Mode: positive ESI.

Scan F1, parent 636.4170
**big peaks (> 40 %)** 89.0598 [C4H9O2+], 133.0859 [C6H13O3+]
**mid-size peaks (10–40 %)** 87.0441 [C4H7O2+], 177.1121 [C8H17O4+], 274.2012 [C14H28NO4+]
**small peaks (≤ 10 %)** 102.0552, 103.0755, 107.0705, 116.0708, 117.0546, 117.0910, 131.0702 [C6H11O3+], 175.0966, 214.1800 [C12H24NO2+], 221.1383, 273.1458, 274.1482, 503.3067 [C22H47O12+ loss of C6H15NO2]
Interpretation: C28H62NO14+; most likely C28H58O14 as [M+NH4]+. No structure assigned. Likely class: Organooxygen compounds. (p = 0.92). RT = 5.3 min.
Structure candidates for C28H58O14 [M+NH4]+, most likely first: CCOCCOCCOCCOCCOCCOCCOCCOCCOCCOCCOCCOCCOCCO 0.19 | OCCOCCOCCOCCOCCOCCOCCCCOCCOCCOCCOCCOCCOCCO (in silico) 0.13 | not listed 0.68

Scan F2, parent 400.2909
**big peaks (> 40 %)** 89.0597 [C4H9O2+], 117.0910 [C6H13O2+], 256.0151
**mid-size peaks (10–40 %)** 103.0754 [C5H11O2+], 133.0858 [C6H13O3+], 151.0965 [C6H15O4+], 175.1329 [C9H19O3+], 209.1383 [C9H21O5+ loss of C9H21NO3], 301.1436, 319.1543, 337.1273, 337.1641, 347.1490, 365.1216, 365.1595, 382.1256, 383.2640 [C18H39O8+ loss of NH3]
**small peaks (≤ 10 %)** 319.1176
Interpretation: C18H42NO8+; most likely C18H38O8 as [M+NH4]+. No structure assigned. Likely class: Organooxygen compounds. (p = 0.94). RT = 5.3 min.
Structure candidates for C18H38O8 [M+NH4]+, most likely first: CC(CO)OCC(C)OCC(C)OCC(C)OCCOCCOCCO (in silico) 0.06 | OCCCOCCCOCCCOCCCOCCOCCOCCO (in silico) 0.04 | not listed 0.90

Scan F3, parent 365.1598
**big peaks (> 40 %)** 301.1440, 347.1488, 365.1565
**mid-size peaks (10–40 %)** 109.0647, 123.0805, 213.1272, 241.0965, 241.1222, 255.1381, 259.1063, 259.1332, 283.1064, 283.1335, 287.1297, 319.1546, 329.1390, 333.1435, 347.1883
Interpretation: Not annotated. RT = 5.3 min

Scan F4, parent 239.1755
**big peaks (> 40 %)** 239.1755 [C13H23N2O2+ precursor]
**mid-size peaks (10–40 %)** 86.0965 [C5H12N+ loss of C8H11NO2], 112.0756 [C6H10NO+ loss of C7H13NO]
**small peaks (≤ 10 %)** 95.0491 [C6H7O+ loss of C7H16N2O], 107.0855 [C8H11+ loss of C5H12N2O2], 119.0855 [C9H11+ loss of C4H12N2O2], 123.0803 [C8H11O+ loss of C5H12N2O], 126.0913 [C7H12NO+ loss of C6H11NO], 133.1011 [C10H13+ loss of C3H10N2O2], 147.0804 [C10H11O+ loss of C3H12N2O], 154.0861 [C8H12NO2+ loss of C5H11N], 161.0960 [C11H13O+ loss of C2H10N2O], 175.1118 [C12H15O+ loss of CH8N2O], 179.1064 [C11H15O2+ loss of C2H8N2], 193.1219 [C12H17O2+ loss of CH6N2], 203.1066, 221.1168, 221.1676
Interpretation: Ion formula probably C13H23N2O2+. (p = 0.65). RT = 5.4 min.
Structure candidates for C13H22N2O2 [M+H]+, most likely first: 1,3-di(piperidin-1-yl)propane-1,3-dione, O=C(CC(=O)N1CCCCC1)N1CCCCC1 0.34 | not listed 0.66

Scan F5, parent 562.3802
**big peaks (> 40 %)** 89.0598 [C4H9O2+], 133.0860 [C6H13O3+]
**mid-size peaks (10–40 %)** 117.0911 [C6H13O2+], 177.1122 [C8H17O4+], 371.2282 [C16H35O9+ loss of C9H21NO3]
**small peaks (≤ 10 %)** 87.0442 [C4H7O2+], 95.0493, 101.0599, 107.0703, 131.0703, 135.0805, 175.1333 [C9H19O3+], 221.1376, 236.1496, 283.1747, 327.2028, 429.2690, 544.2211
Interpretation: C25H56NO12+; most likely C25H52O12 as [M+NH4]+. No structure assigned. Likely class: Organooxygen compounds. (p = 0.93). RT = 5.5 min.
Structure candidates for C25H52O12 [M+NH4]+, most likely first: CC(C)OCCOCCOCCOCCOCCOCCOCCOCCOCCOCCOCCO 0.06 | CCOCCOCCOCCOCCOCCOCCOCCOCCOCCOCCOCCOC 0.05 | CC(COCCOCCOCCOCCOCCO)OCC(C)OCC(C)OCCOCCOCCO (in silico) 0.04 | not listed 0.85

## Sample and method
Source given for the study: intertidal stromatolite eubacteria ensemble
Acquired on: Q Exactive
Run details: site: S2; method: C18 reverse phase, positive ESI, Q Exactive; setting: stromatolite barrage pool; material: pool water (dissolved organic matter)
Dataset: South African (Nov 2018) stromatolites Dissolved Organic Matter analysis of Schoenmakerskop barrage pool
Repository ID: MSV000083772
